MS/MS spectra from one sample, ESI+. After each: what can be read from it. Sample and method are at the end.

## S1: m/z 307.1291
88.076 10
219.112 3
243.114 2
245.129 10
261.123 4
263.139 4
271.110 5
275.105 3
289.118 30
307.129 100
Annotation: The ion is C15H19N2O5+. RT 153 s.
Annotated peaks: 88.076: C4H10NO+ | 219.112: C12H15N2O2+ (C3H4O3 lost) | 243.114: C14H15N2O2+ (CH2O2 + H2O lost) | 245.129: C14H17N2O2+ (CH2O3 lost) | 261.123: C14H17N2O3+ (CH2O2 lost) | 263.139: C14H19N2O3+ (CO2 lost) | 289.118: C15H17N2O4+ (H2O lost) | 307.129: precursor

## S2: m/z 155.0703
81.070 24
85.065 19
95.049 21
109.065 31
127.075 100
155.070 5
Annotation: The ion is C8H11O3+. RT 166 s.
Annotated peaks: 81.070: C6H9+ (C2H2O3 lost) | 85.065: C5H9O+ (C3H2O2 lost) | 95.049: C6H7O+ (C2H4O2 lost) | 109.065: C7H9O+ (CH2O2 lost) | 127.075: C7H11O2+ (CO lost) | 155.070: precursor

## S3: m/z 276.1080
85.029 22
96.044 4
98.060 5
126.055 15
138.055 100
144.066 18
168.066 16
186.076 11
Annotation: The ion is C11H18NO7+. Class: Organooxygen compounds. RT 100 s.
Annotated peaks: 85.029: C4H5O2+ | 96.044: C5H6NO+ | 98.060: C5H8NO+ | 126.055: C6H8NO2+ | 138.055: C7H8NO2+ | 144.066: C6H10NO3+ | 168.066: C8H10NO3+ | 186.076: C8H12NO4+ (C3H6O3 lost)

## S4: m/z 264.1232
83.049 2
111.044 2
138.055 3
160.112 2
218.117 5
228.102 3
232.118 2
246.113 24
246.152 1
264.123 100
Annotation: The ion is C14H18NO4+. RT 103 s.
Annotated peaks: 83.049: C5H7O+ | 111.044: C6H7O2+ | 138.055: C7H8NO2+ | 160.112: C11H14N+ | 218.117: C13H16NO2+ (CH2O2 lost) | 228.102: C14H14NO2+ (2 H2O lost) | 246.113: C14H16NO3+ (H2O lost) | 264.123: precursor

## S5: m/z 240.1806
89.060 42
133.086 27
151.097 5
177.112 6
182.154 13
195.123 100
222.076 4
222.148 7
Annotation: Ion C10H26NO5+, likely [M+NH4]+ of C10H22O5; structure open. Class: Organooxygen compounds. RT 108 s.
Annotated peaks: 89.060: C4H9O2+ | 151.097: C6H15O4+ (C4H11NO lost) | 177.112: C8H17O4+ (C2H9NO lost) | 195.123: C8H19O5+ (C2H7N lost)
Chance of each structure for C10H22O5 [M+NH4]+: 3,6,9,12-Tetraoxatetradecan-1-ol, CCOCCOCCOCCOCCO (43%) | not listed (57%)

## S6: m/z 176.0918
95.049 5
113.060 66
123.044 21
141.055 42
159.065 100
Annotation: Ion C7H14NO4+, likely [M+NH4]+ of C7H10O4; structure open. RT 123 s.
Annotated peaks: 95.049: C6H7O+ (CH7NO3 lost) | 113.060: C6H9O2+ (CH5NO2 lost) | 123.044: C7H7O2+ (2 H2O + NH3 lost) | 141.055: C7H9O3+ (H2O + NH3 lost) | 159.065: C7H11O4+ (NH3 lost)

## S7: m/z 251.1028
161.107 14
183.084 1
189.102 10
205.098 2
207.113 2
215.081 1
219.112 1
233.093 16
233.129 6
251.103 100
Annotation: The ion is C12H15N2O4+. RT 106 s.
Annotated peaks: 161.107: C10H13N2+ (C2H2O4 lost) | 189.102: C11H13N2O+ (CH2O3 lost) | 205.098: C11H13N2O2+ (CH2O2 lost) | 207.113: C11H15N2O2+ (CO2 lost) | 215.081: C12H11N2O2+ (2 H2O lost) | 233.093: C12H13N2O3+ (H2O lost) | 251.103: precursor

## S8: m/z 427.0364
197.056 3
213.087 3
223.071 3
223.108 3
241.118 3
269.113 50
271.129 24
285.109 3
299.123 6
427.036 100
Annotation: Unassigned. RT 131 s.

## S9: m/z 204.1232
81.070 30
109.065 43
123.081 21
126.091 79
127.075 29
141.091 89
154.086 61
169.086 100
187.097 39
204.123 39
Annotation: The ion is C9H18NO4+. RT 160 s.
Annotated peaks: 81.070: C6H9+ | 109.065: C7H9O+ (C2H9NO3 lost) | 123.081: C8H11O+ (CH7NO3 lost) | 127.075: C7H11O2+ (C2H7NO2 lost) | 141.091: C8H13O2+ (CH5NO2 lost) | 154.086: C8H12NO2+ (CH6O2 lost) | 169.086: C9H13O3+ (H2O + NH3 lost) | 187.097: C9H15O4+ (NH3 lost) | 204.123: precursor

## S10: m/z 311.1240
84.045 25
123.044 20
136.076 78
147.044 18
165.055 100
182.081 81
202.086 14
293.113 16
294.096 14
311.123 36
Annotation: [M+H]+ of Glutamyltyrosine (C14H18N2O6); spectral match. NC(CCC(O)=NC(Cc1ccc(O)cc1)C(=O)O)C(=O)O. (Organic acids and derivatives / Carboxylic acids and derivatives). RT 118 s.
Annotated peaks: 84.045: C4H6NO+ | 123.044: C7H7O2+ | 136.076: C8H10NO+ tyrosine immonium | 147.044: C9H7O2+ | 165.055: C9H9O3+ | 182.081: C9H12NO3+ | 202.086: C12H12NO2+ | 311.123: precursor

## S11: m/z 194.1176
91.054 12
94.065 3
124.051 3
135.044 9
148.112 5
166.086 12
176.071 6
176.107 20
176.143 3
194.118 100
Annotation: The ion is C11H16NO2+. RT 125 s.
Annotated peaks: 91.054: C7H7+ | 94.065: C6H8N+ | 135.044: C8H7O2+ (C3H9N lost) | 148.112: C10H14N+ (CH2O2 lost) | 166.086: C9H12NO2+ (C2H4 lost) | 176.107: C11H14NO+ (H2O lost) | 194.118: precursor

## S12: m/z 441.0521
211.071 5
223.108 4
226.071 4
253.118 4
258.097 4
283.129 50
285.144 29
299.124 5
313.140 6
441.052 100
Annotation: Not annotated. RT 142 s.

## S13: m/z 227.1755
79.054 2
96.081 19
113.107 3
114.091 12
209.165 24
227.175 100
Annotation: The ion is C12H23N2O2+. RT 171 s.
Annotated peaks: 79.054: C6H7+ | 96.081: C6H10N+ | 113.107: C6H13N2+ | 114.091: C6H12NO+ | 209.165: C12H21N2O+ (H2O lost) | 227.175: precursor

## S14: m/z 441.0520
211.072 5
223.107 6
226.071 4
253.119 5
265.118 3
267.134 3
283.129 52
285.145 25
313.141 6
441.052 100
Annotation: Not annotated. RT 147 s.

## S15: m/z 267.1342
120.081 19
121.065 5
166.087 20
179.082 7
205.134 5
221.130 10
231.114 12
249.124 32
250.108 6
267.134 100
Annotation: Ion C13H19N2O4+, likely [M+H]+ of C13H18N2O4; structure open. RT 135 s.
Annotated peaks: 120.081: C8H10N+ | 121.065: C8H9O+ | 166.087: C9H12NO2+ | 179.082: C9H11N2O2+ (C4H8O2 lost) | 205.134: C12H17N2O+ (CH2O3 lost) | 221.130: C12H17N2O2+ (CH2O2 lost) | 249.124: C13H17N2O3+ (H2O lost) | 250.108: C13H16NO4+ (NH3 lost) | 267.134: precursor

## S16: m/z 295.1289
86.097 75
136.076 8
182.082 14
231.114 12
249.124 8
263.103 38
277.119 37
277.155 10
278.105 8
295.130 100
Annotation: Ion C14H19N2O5+, likely [M+H]+ of C14H18N2O5; structure open. RT 174 s.
Annotated peaks: 86.097: C5H12N+ | 136.076: C8H10NO+ | 182.082: C9H12NO3+ | 231.114: C13H15N2O2+ (CH2O2 + H2O lost) | 249.124: C13H17N2O3+ (CH2O2 lost) | 263.103: C13H15N2O4+ (CH4O lost) | 277.119: C14H17N2O4+ (H2O lost) | 295.130: precursor

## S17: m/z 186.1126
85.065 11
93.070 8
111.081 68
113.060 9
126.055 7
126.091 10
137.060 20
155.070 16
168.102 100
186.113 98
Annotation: The ion is C9H16NO3+. RT 160 s.
Annotated peaks: 85.065: C5H9O+ | 93.070: C7H9+ (C2H7NO3 lost) | 111.081: C7H11O+ (C2H5NO2 lost) | 113.060: C6H9O2+ (C3H7NO lost) | 126.055: C6H8NO2+ (C3H8O lost) | 126.091: C7H12NO+ (C2H4O2 lost) | 137.060: C8H9O2+ (CH7NO lost) | 155.070: C8H11O3+ (CH5N lost) | 168.102: C9H14NO2+ (H2O lost) | 186.113: precursor

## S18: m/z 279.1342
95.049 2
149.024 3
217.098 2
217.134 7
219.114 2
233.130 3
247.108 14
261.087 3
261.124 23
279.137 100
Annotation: Not annotated. RT 168 s.

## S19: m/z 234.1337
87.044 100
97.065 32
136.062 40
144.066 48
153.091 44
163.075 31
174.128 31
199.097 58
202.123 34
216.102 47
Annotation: The ion is C10H20NO5+. RT 175 s.
Annotated peaks: 87.044: C4H7O2+ | 97.065: C6H9O+ | 144.066: C6H10NO3+ (C4H10O2 lost) | 153.091: C9H13O2+ (CH7NO3 lost) | 163.075: C10H11O2+ (H9NO3 lost) | 199.097: C10H15O4+ (H2O + NH3 lost)

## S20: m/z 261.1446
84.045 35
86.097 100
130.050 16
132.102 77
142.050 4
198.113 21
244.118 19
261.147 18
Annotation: Neutral formula C11H20N2O5 ([M+H]+); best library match gamma-Glutamylleucine, SMILES CC(C)CC(N=C(O)CCC(N)C(=O)O)C(=O)O. Regioisomers cannot be ruled out by MS2. (Carboxylic acids and derivatives). RT 176 s.
Annotated peaks: 84.045: C4H6NO+ | 86.097: C5H12N+ | 130.050: C5H8NO3+ | 132.102: C6H14NO2+ | 142.050: C6H8NO3+ | 198.113: C10H16NO3+ (CH5NO2 lost) | 244.118: C11H18NO5+ (NH3 lost) | 261.147: precursor

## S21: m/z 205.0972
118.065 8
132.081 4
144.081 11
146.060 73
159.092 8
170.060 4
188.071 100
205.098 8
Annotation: C11H12N2O2, seen as [M+H]+. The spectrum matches Tryptophan, NC(Cc1c[nH]c2ccccc12)C(=O)O (MSI level 2). The spectrum does not separate it from O=C(O)CNCc1c[nH]c2ccccc12. (Organoheterocyclic compounds / Indoles and derivatives). RT 164 s.
Annotated peaks: 118.065: C8H8N+ (C3H5NO2 lost) | 132.081: C9H10N+ (C2H3NO2 lost) | 144.081: C10H10N+ (CH3NO2 lost) | 146.060: C9H8NO+ (C2H5NO lost) | 159.092: C10H11N2+ (CH2O2 lost) | 170.060: C11H8NO+ (H2O + NH3 lost) | 188.071: C11H10NO2+ (NH3 lost) | 205.098: precursor

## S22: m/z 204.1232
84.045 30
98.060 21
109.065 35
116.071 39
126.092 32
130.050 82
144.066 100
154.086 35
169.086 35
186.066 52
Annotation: The ion is C9H18NO4+. RT 124 s.
Annotated peaks: 84.045: C4H6NO+ | 98.060: C5H8NO+ | 109.065: C7H9O+ (C2H9NO3 lost) | 116.071: C5H10NO2+ (C4H8O2 lost) | 126.092: C7H12NO+ (C2H6O3 lost) | 130.050: C5H8NO3+ (C4H10O lost) | 144.066: C6H10NO3+ (C3H8O lost) | 154.086: C8H12NO2+ (CH6O2 lost) | 169.086: C9H13O3+ (H2O + NH3 lost)

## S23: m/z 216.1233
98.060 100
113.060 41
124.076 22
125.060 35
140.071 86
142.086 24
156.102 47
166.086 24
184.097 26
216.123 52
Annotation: The ion is C10H18NO4+. RT 133 s.
Annotated peaks: 98.060: C5H8NO+ | 113.060: C6H9O2+ | 124.076: C7H10NO+ (C3H8O3 lost) | 125.060: C7H9O2+ (C3H9NO2 lost) | 140.071: C7H10NO2+ (C3H8O2 lost) | 142.086: C7H12NO2+ (C3H6O2 lost) | 156.102: C8H14NO2+ (C2H4O2 lost) | 166.086: C9H12NO2+ (CH6O2 lost) | 184.097: C9H14NO3+ (CH4O lost) | 216.123: precursor

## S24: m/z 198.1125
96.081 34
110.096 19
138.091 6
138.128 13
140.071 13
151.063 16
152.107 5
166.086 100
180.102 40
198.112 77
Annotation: The ion is C10H16NO3+. RT 106 s.
Annotated peaks: 96.081: C6H10N+ | 110.096: C7H12N+ (C3H4O3 lost) | 138.091: C8H12NO+ (C2H4O2 lost) | 140.071: C7H10NO2+ (C3H6O lost) | 151.063: C8H9NO2+• | 152.107: C9H14NO+ (CH2O2 lost) | 166.086: C9H12NO2+ (CH4O lost) | 180.102: C10H14NO2+ (H2O lost) | 198.112: precursor

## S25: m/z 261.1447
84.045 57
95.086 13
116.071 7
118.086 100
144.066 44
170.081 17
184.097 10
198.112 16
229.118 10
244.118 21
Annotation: Ion C11H21N2O5+, likely [M+H]+ of C11H20N2O5; structure open. Class: Carboxylic acids and derivatives. RT 107 s.
Annotated peaks: 84.045: C4H6NO+ | 95.086: C7H11+ | 116.071: C5H10NO2+ | 118.086: C5H12NO2+ | 144.066: C6H10NO3+ | 170.081: C8H12NO3+ (C3H9NO2 lost) | 184.097: C9H14NO3+ (C2H7NO2 lost) | 198.112: C10H16NO3+ (CH5NO2 lost) | 229.118: C10H17N2O4+ (CH4O lost) | 244.118: C11H18NO5+ (NH3 lost)
Chance of each structure for C11H20N2O5 [M+H]+: COC(=O)C(N)CCC(=O)NC(C(=O)O)C(C)C (in silico) (16%) | not listed (84%)

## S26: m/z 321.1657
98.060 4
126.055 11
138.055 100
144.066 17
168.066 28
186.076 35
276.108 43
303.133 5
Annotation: The ion is C13H25N2O7+. Class: Organooxygen compounds. RT 102 s.
Annotated peaks: 98.060: C5H8NO+ | 126.055: C6H8NO2+ | 138.055: C7H8NO2+ | 144.066: C6H10NO3+ | 168.066: C8H10NO3+ | 186.076: C8H12NO4+ | 276.108: C11H18NO7+ (C2H7N lost)

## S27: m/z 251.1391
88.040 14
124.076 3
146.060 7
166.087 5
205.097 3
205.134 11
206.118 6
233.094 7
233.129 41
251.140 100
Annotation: Ion C13H19N2O3+, likely [M+H]+ of C13H18N2O3; structure open. RT 174 s.
Annotated peaks: 88.040: C3H6NO2+ | 124.076: C7H10NO+ | 146.060: C9H8NO+ | 166.087: C9H12NO2+ (C4H7NO lost) | 205.097: C11H13N2O2+ (C2H6O lost) | 205.134: C12H17N2O+ (CH2O2 lost) | 206.118: C12H16NO2+ (CH3NO lost) | 233.129: C13H17N2O2+ (H2O lost) | 251.140: precursor

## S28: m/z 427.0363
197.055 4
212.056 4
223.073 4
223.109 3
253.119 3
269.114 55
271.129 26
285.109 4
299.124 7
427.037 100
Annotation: No confident match or formula. RT 110 s.

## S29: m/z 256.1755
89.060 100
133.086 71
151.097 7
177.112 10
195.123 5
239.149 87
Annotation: pentaethylene glycol, OCCOCCOCCOCCOCCO; C10H22O6, [M+NH4]+. No standard was run. Class: Organooxygen compounds. RT 176 s.
Annotated peaks: 89.060: C4H9O2+ | 133.086: C6H13O3+ | 151.097: C6H15O4+ | 177.112: C8H17O4+ (C2H9NO2 lost) | 195.123: C8H19O5+ (C2H7NO lost) | 239.149: C10H23O6+ (NH3 lost)
Chance of each structure for C10H22O6 [M+NH4]+: pentaethylene glycol, OCCOCCOCCOCCOCCO (91%) | not listed (9%)

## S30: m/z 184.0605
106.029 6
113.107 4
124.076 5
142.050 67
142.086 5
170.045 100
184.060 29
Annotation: The ion is C8H10NO4+. Class: Pyridines and derivatives. RT 137 s.
Annotated peaks: 106.029: C6H4NO+ (C2H6O3 lost) | 142.050: C6H8NO3+ (C2H2O lost) | 170.045: C7H8NO4+ (CH2 lost) | 184.060: precursor

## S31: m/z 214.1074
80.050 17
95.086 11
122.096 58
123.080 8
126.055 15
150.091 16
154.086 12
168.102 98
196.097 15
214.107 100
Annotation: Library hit: kainic acid; C10H15NO4; [M+H]+; C=C(C)C1CNC(C(=O)O)C1CC(=O)O. Compound class: Carboxylic acids and derivatives. RT 101 s.
Annotated peaks: 80.050: C5H6N+ | 95.086: C7H11+ | 122.096: C8H12N+ (C2H4O4 lost) | 123.080: C8H11O+ (C2H5NO3 lost) | 126.055: C6H8NO2+ (C4H8O2 lost) | 150.091: C9H12NO+ (CH2O2 + H2O lost) | 154.086: C8H12NO2+ (C2H4O2 lost) | 168.102: C9H14NO2+ (CH2O2 lost) | 196.097: C10H14NO3+ (H2O lost) | 214.107: precursor

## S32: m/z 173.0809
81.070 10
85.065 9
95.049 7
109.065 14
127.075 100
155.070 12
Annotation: Ion C8H13O4+, likely [M+H]+ of C8H12O4; structure open. RT 168 s.
Annotated peaks: 81.070: C6H9+ (C2H4O4 lost) | 85.065: C5H9O+ (C3H4O3 lost) | 95.049: C6H7O+ (C2H6O3 lost) | 109.065: C7H9O+ (CH2O2 + H2O lost) | 127.075: C7H11O2+ (CH2O2 lost) | 155.070: C8H11O3+ (H2O lost)

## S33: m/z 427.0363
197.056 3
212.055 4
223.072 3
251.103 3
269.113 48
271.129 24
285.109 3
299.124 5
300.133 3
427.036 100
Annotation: No annotation. RT 121 s.

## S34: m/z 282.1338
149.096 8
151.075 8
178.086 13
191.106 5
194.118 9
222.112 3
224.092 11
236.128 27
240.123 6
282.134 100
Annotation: Ion C14H20NO5+, likely [M+H]+ of C14H19NO5; structure open. Class: Carboxylic acids and derivatives. RT 124 s.
Annotated peaks: 149.096: C10H13O+ | 151.075: C9H11O2+ | 178.086: C10H12NO2+ | 191.106: C12H15O2+ (C2H5NO3 lost) | 194.118: C11H16NO2+ (C3H4O3 lost) | 222.112: C12H16NO3+ (C2H4O2 lost) | 224.092: C11H14NO4+ (C3H6O lost) | 236.128: C13H18NO3+ (CH2O2 lost) | 240.123: C12H18NO4+ (C2H2O lost) | 282.134: precursor
Chance of each structure for C14H19NO5 [M+H]+: CC(=O)C=CC=C(C)C1CNC(C(=O)O)C1CC(=O)O (in silico) (22%) | not listed (78%)

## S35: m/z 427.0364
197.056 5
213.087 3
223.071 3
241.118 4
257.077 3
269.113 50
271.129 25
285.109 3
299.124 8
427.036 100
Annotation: Unknown. RT 126 s.

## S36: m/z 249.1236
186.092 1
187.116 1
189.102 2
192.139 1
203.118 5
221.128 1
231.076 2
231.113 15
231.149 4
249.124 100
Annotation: The ion is C13H17N2O3+. RT 144 s.
Annotated peaks: 186.092: C12H12NO+ (CH5NO2 lost) | 189.102: C11H13N2O+ (C2H4O2 lost) | 203.118: C12H15N2O+ (CH2O2 lost) | 221.128: C12H17N2O2+ (CO lost) | 231.113: C13H15N2O2+ (H2O lost) | 249.124: precursor

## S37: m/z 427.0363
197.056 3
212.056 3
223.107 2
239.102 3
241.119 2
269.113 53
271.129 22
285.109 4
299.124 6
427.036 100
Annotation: Not annotated. RT 115 s.

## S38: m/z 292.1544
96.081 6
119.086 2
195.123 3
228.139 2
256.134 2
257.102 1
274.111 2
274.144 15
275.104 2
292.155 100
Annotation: Ion C16H22NO4+, likely [M+H]+ of C16H21NO4; structure open. RT 123 s.
Annotated peaks: 96.081: C6H10N+ | 119.086: C9H11+ | 228.139: C15H18NO+ (CH2O2 + H2O lost) | 256.134: C16H18NO2+ (2 H2O lost) | 274.144: C16H20NO3+ (H2O lost) | 292.155: precursor

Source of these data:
MS platform: Q Exactive
Preparation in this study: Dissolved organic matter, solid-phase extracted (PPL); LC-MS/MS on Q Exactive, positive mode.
Method: Q Exactive, positive mode, MS2
Material: dissolved organic matter
Project: DOM Interlab-LCMS Lab1
Keywords: DOM, Interlab compariso
